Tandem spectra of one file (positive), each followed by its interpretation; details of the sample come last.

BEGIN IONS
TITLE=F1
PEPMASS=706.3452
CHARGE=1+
127.087 100 C6H11N2O+
175.090 89 C7H15N2OS+
706.344 84 C29H52N7O11S+ precursor
260.197 70 C12H26N3O3+
147.113 58 C6H15N2O2+
447.154 48 C17H27N4O8S+
129.102 44 C6H13N2O+
203.085 34
86.096 33 C5H12N+
130.086 32 C6H12NO2+
END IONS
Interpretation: Ion C29H52N7O11S+, likely [M+H]+ of C29H51N7O11S; structure open. Likely class: Polypeptides. Eluted at 2.2 min.

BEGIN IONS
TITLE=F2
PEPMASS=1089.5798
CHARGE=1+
215.139 100 C10H19N2O3+
230.114 51 C9H16N3O4+
545.293 49
331.162 46
316.187 44
527.282 40
298.177 11
119.081 7 C4H11N2O2+
195.077 7 C9H11N2O3+
213.087 7 C9H13N2O4+
END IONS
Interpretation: The ion is C46H81N12O18+. Likely class: Carboxylic acids and derivatives. This ion alone may not settle the call. Eluted at 2.2 min.

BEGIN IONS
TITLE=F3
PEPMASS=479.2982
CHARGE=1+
156.077 100 C6H10N3O2+
70.065 41 C4H8N+
110.071 24 C5H8N3+
86.096 20 C5H12N+
183.150 19 C10H19N2O+
366.215 15 C17H28N5O4+
211.145 14 C11H19N2O2+
269.162 10 C12H21N4O3+
479.299 8 C23H39N6O5+ precursor
84.081 5 C5H10N+
END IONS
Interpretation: Ion C23H39N6O5+, likely [M+H]+ of C23H38N6O5; structure open. Eluted at 2.2 min.

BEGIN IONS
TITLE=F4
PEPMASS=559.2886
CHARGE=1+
129.102 100 C6H13N2O+
244.129 74 C10H18N3O4+
84.080 73 C5H10N+
284.140 40 C16H18N3O2+
226.155 40 C11H20N3O2+
217.134 32 C13H17N2O+
256.145 31 C15H18N3O+
317.114 31 C16H17N2O5+
86.096 29 C5H12N+
334.140 26 C16H20N3O5+
END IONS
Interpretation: Ion C27H39N6O7+, likely [M+H]+ of C27H38N6O7; structure open. Likely class: Polypeptides. Eluted at 2.2 min.

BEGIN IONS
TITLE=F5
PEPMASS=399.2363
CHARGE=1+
158.093 100 C6H12N3O2+
70.065 87 C4H8N+
175.119 73 C6H15N4O2+
399.236 63 C17H31N6O5+ precursor
116.071 54 C5H10NO2+
197.129 52 C10H17N2O2+
86.096 41 C5H12N+
112.087 20 C5H10N3+
115.087 19 C5H11N2O+
84.081 17 C5H10N+
END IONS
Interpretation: Ion C17H31N6O5+, likely [M+H]+ of C17H30N6O5; structure open. Likely class: Polypeptides. Eluted at 2.3 min.
Structure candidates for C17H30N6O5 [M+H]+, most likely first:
CC(C)CC(NC(=O)C1CCC(=O)N1)C(=O)NC(CCCN=C(N)N)C(=O)O, p=0.45
Pyroglutamylisoleucylarginine, CCC(C)C(NC(=O)C1CCC(=O)N1)C(=O)NC(CCCN=C(N)N)C(=O)O, p=0.12
something else, p=0.43

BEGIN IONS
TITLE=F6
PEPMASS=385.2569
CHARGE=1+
70.065 100 C4H8N+
175.119 34 C6H15N4O2+
86.096 28 C5H12N+
110.071 22 C5H8N3+
183.150 18 C10H19N2O+
84.044 11 C4H6NO+
385.257 11 C17H33N6O4+ precursor
72.081 9 C4H10N+
71.068 6
101.071 6 C4H9N2O+
END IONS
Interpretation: Ion C17H33N6O4+, likely [M+H]+ of C17H32N6O4; structure open. Likely class: Polypeptides. Eluted at 2.3 min.
Structure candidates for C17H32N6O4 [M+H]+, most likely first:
prolylisoleucylarginine, CCC(C)C(NC(=O)C1CCCN1)C(=O)NC(CCCN=C(N)N)C(=O)O, p=0.34
Pro-Leu-Arg, CC(C)CC(NC(=O)C1CCCN1)C(=O)NC(CCCN=C(N)N)C(=O)O, p=0.05
something else, p=0.61

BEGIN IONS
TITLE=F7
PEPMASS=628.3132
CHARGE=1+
244.166 100 C11H22N3O3+
314.117 38
628.310 26 C27H46N7O8S+ precursor
129.102 26 C6H13N2O+
226.156 26 C11H20N3O2+
104.053 25 C4H10NS+
84.081 20 C5H10N+
147.113 20 C6H15N2O2+
315.203 9 C14H27N4O4+
130.086 8 C6H12NO2+
END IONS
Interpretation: Ion C27H46N7O8S+, likely [M+H]+ of C27H45N7O8S; structure open. Likely class: Polypeptides. Eluted at 2.3 min.
Structure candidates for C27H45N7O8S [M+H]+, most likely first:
CSCCC(NC(=O)C(C)NC(=O)C1CCC(=O)N1)C(=O)NC(C)C(=O)N1CCCC1C(=O)NC(CCCCN)C(=O)O (in silico), p=0.20
something else, p=0.80

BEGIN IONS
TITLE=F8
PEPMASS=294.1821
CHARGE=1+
84.081 100 C5H10N+
86.096 88 C5H12N+
70.065 84 C4H8N+
129.102 53 C6H13N2O+
120.081 53 C8H10N+
72.081 23 C4H10N+
130.086 21 C6H12NO2+
84.044 21 C4H6NO+
110.071 18 C5H8N3+
83.060 17 C4H7N2+
END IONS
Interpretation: Ion formula probably C15H24N3O3+. Eluted at 2.3 min.

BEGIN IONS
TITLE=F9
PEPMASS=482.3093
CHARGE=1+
70.065 100 C4H8N+
482.309 52 C22H40N7O5+ precursor
229.155 48 C11H21N2O3+
110.071 45 C5H8N3+
223.156 39 C11H19N4O+
326.208 32 C16H28N3O4+
157.108 29 C6H13N4O+
112.087 21 C5H10N3+
86.096 21 C5H12N+
251.151 21 C12H19N4O2+
END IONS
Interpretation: Ion C22H40N7O5+, likely [M+H]+ of C22H39N7O5; structure open. Likely class: Polypeptides. Eluted at 2.3 min.

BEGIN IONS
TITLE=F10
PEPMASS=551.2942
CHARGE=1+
110.071 100 C5H8N3+
266.125 74 C11H16N5O3+
436.231 69 C19H30N7O5+
155.093 46 C6H11N4O+
249.099 37 C11H13N4O3+
323.147 31 C13H19N6O4+
299.172 28
408.236 28 C18H30N7O4+
551.293 26 C24H39N8O7+ precursor
305.136 22 C13H17N6O3+
END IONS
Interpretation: Ion C24H39N8O7+, likely [M+H]+ of C24H38N8O7; structure open. Likely class: Polypeptides. Eluted at 2.3 min.
Structure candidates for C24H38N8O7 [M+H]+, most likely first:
CCC(C)C(NC(=O)CNC(=O)C(CCC(N)=O)NC(=O)C(N)Cc1cnc[nH]1)C(=O)N1CCCC1C(=O)O (in silico), p=0.07
CC(C)CC(NC(=O)CNC(=O)C(CCC(N)=O)NC(=O)C(N)Cc1cnc[nH]1)C(=O)N1CCCC1C(=O)O (in silico), p=0.05
something else, p=0.88

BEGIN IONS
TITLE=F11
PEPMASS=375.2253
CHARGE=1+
72.081 100 C4H10N+
86.096 51 C5H12N+
129.102 37 C6H13N2O+
70.065 18 C4H8N+
171.113 13 C8H15N2O2+
84.081 9 C5H10N+
205.119 8 C8H17N2O4+
157.097 5 C7H13N2O2+
143.118 4 C7H15N2O+
225.160 4
END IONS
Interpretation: The ion is C16H31N4O6+. Eluted at 2.3 min.

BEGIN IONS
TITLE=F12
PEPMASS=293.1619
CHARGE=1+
219.161 100 C12H19N4+ (loss of C2H2O3)
83.060 60 C4H7N2+
139.123 40 C8H15N2+
137.107 35 C8H13N2+
95.060 31 C5H7N2+
247.156 23 C13H19N4O+ (loss of CH2O2)
134.071 21 C7H8N3+
136.087 21 C7H10N3+
69.045 18 C3H5N2+
124.087 12 C6H10N3+
END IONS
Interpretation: The ion is C14H21N4O3+. Eluted at 2.3 min.
Structure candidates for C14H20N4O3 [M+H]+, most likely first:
CC(C)CC1NC=CN(C(Cc2cnc[nH]2)C(=O)O)C1=O (in silico), p=0.10
something else, p=0.90

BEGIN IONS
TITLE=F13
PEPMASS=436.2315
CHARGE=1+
110.071 100 C5H8N3+
266.125 29 C11H16N5O3+
155.093 26 C6H11N4O+
70.065 19 C4H8N+
249.099 18 C11H13N4O3+
288.110 15 C13H14N5O3+
305.136 15 C13H17N6O3+
86.096 14 C5H12N+
323.147 14 C13H19N6O4+
248.115 8 C11H14N5O2+
END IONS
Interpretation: Ion C19H30N7O5+, likely [M+H]+ of C19H29N7O5; structure open. Eluted at 2.4 min.

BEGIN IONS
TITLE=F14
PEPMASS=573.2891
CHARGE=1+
227.103 100 C10H15N2O4+
199.108 57 C9H15N2O3+
340.187 23 C16H26N3O5+
86.096 23 C5H12N+
129.102 12 C6H13N2O+
573.293 11 C24H41N6O10+ precursor
216.098 11 C8H14N3O4+
228.135 11 C10H18N3O3+
329.182 10
217.082 9
END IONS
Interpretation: Ion C24H41N6O10+, likely [M+H]+ of C24H40N6O10; structure open. Likely class: Polypeptides. Eluted at 2.4 min.

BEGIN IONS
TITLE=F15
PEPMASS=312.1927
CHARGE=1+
70.065 100 C4H8N+
110.071 24 C5H8N3+
86.096 23 C5H12N+
72.081 23 C4H10N+
84.081 22 C5H10N+
153.102 21 C8H13N2O+
125.071 12 C6H9N2O+
129.102 10 C6H13N2O+
84.044 7 C4H6NO+
312.193 7 C15H26N3O4+ precursor
END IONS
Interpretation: Ion C15H26N3O4+, likely [M+H]+ of C15H25N3O4; structure open. Eluted at 2.4 min.
Structure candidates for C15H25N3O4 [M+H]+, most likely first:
Pro-Val-Pro, CC(C)C(NC(=O)C1CCCN1)C(=O)N1CCCC1C(=O)O, p=0.30
Val-pro-pro, CC(C)C(N)C(=O)N1CCCC1C(=O)N1CCCC1C(=O)O, p=0.12
something else, p=0.58

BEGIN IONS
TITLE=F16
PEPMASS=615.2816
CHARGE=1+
247.111 100
615.279 19 C26H43N6O9S+ precursor
369.177 14 C16H25N4O6+
129.102 14 C6H13N2O+
150.058 13 C5H12NO2S+
240.135 11 C11H18N3O3+
351.166 11
222.124 9 C11H16N3O2+
84.081 6 C5H10N+
209.092 6 C10H13N2O3+
END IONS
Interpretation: Ion C26H43N6O9S+, likely [M+H]+ of C26H42N6O9S; structure open. Likely class: Polypeptides. Eluted at 2.4 min.
Structure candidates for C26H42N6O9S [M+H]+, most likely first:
CSCCC(NC(=O)C1CCCN1C(=O)C(CCC(=O)O)NC(=O)C(CCCCN)NC(=O)C1CCC(=O)N1)C(=O)O (in silico), p=0.23
something else, p=0.77

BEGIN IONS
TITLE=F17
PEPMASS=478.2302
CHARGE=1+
217.119 100 C9H17N2O4+
70.065 59 C4H8N+
120.081 28 C8H10N+
217.098 9
199.108 8 C9H15N2O3+
262.120 7
245.093 6 C13H13N2O3+
297.111 3
END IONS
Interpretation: Ion C22H32N5O7+, likely [M+H]+ of C22H31N5O7; structure open. Likely class: Polypeptides. Eluted at 2.4 min.
Structure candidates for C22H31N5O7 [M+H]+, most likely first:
CC(O)C(NC(=O)C1CCCN1C(=O)C(CC(N)=O)NC(=O)C(N)Cc1ccccc1)C(=O)O (in silico), p=0.20
something else, p=0.80

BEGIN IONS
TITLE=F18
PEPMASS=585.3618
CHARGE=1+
84.081 100 C5H10N+
245.114 98 C10H17N2O5+
341.255 49 C17H33N4O3+
197.165 47 C11H21N2O+
129.102 35 C6H13N2O+
358.198 29 C16H28N3O6+
323.245 25 C17H31N4O2+
585.358 25 C27H49N6O8+ precursor
183.149 19 C10H19N2O+
313.261 15 C16H33N4O2+
END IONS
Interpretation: Ion C27H49N6O8+, likely [M+H]+ of C27H48N6O8; structure open. Likely class: Polypeptides. Eluted at 2.4 min.

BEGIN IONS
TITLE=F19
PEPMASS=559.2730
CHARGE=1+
244.130 100
147.077 19 C5H11N2O3+
86.096 13 C5H12N+
227.104 6
130.050 6 C5H8NO3+
84.081 5 C5H10N+
129.102 4
357.215 2
END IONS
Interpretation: The ion is C23H39N6O10+. Likely class: Polypeptides. Eluted at 2.4 min.

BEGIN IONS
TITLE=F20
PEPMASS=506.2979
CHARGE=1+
310.177 100
213.124 77 C10H17N2O3+
70.065 69 C4H8N+
407.231 33
169.134 29 C9H17N2O+
197.129 21 C10H17N2O2+
98.060 20 C5H8NO+
126.055 18 C6H8NO2+
72.081 16 C4H10N+
195.113 13 C10H15N2O2+
END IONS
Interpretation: Ion C25H40N5O6+, likely [M+H]+ of C25H39N5O6; structure open. Likely class: Polypeptides. Eluted at 2.4 min.
Structure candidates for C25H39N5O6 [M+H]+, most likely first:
CC(C)C(N)C(=O)N1CCCC1C(=O)N1CCCC1C(=O)N1CCCC1C(=O)N1CCCC1C(=O)O (in silico), p=0.20
CC(C)C(NC(=O)C1CCCN1)C(=O)N1CCCC1C(=O)N1CCCC1C(=O)N1CCCC1C(=O)O (in silico), p=0.03
something else, p=0.77

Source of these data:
Species: Escherichia coli
Mass spectrometer: Orbitrap ID-X
Sample metadata: medium: LB; extract: XAD resin; method: Orbitrap ID-X LC-MS/MS
Dataset: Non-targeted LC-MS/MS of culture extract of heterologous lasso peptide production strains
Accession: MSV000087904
